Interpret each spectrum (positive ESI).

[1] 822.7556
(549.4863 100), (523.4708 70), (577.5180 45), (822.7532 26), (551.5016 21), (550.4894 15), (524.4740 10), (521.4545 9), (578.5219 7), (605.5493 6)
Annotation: [M+NH4]+ of TG 48:1, C51H96O6 (rule-based lipid annotation). Only the total of carbons and double bonds is known. RT 65.9 min.
Peaks: 521.4545: C33H61O4+; 523.4708: C33H63O4+; 549.4863: C35H65O4+; 551.5016: C35H67O4+; 577.5180: C37H69O4+; 605.5493: C39H73O4+; 822.7532: C51H100NO6+ precursor

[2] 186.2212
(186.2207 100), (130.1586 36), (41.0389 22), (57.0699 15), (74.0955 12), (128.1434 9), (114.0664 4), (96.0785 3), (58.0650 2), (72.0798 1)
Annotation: Composition C12H28N+; not identified further. Likely class: Organonitrogen compounds. RT 66.0 min.
Peaks: 41.0389: C3H5+; 57.0699: C4H9+; 58.0650: C3H8N+; 72.0798: C4H10N+; 74.0955: C4H12N+; 128.1434: C8H18N+; 130.1586: C8H20N+; 186.2207: C12H28N+ precursor

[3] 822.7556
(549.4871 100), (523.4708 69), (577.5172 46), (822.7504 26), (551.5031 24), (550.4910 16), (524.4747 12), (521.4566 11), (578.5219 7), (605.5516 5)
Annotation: Level 3: TG 48:1 | C51H96O6 | [M+NH4]+. RT 66.0 min.
Peaks: 521.4566: C33H61O4+; 523.4708: C33H63O4+; 549.4871: C35H65O4+; 551.5031: C35H67O4+; 577.5172: C37H69O4+; 605.5516: C39H73O4+; 822.7504: C51H100NO6+ precursor

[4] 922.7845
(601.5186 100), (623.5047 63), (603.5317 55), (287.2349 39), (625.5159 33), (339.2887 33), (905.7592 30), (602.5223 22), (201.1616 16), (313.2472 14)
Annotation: [M+NH4]+ of TG 56:7, C59H100O6 (rule-based lipid annotation). RT 66.1 min.
Peaks: 287.2349: C20H31O+; 339.2887: C21H39O3+; 601.5186: C39H69O4+; 603.5317: C39H71O4+; 623.5047: C41H67O4+; 625.5159: C41H69O4+; 905.7592: C59H101O6+

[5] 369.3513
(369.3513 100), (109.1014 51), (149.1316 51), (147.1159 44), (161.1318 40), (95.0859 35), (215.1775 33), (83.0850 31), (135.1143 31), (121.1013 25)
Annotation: Composition C27H45+; not identified further. Likely class: Steroids and steroid derivatives. RT 66.0 min.
Peaks: 83.0850: C6H11+; 95.0859: C7H11+; 109.1014: C8H13+; 121.1013: C9H13+; 147.1159: C11H15+; 149.1316: C11H17+; 161.1318: C12H17+; 369.3513: C27H45+ precursor

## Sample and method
Organism: Homo sapiens
Instrument: 6545 Q-TOF LC/MS
Study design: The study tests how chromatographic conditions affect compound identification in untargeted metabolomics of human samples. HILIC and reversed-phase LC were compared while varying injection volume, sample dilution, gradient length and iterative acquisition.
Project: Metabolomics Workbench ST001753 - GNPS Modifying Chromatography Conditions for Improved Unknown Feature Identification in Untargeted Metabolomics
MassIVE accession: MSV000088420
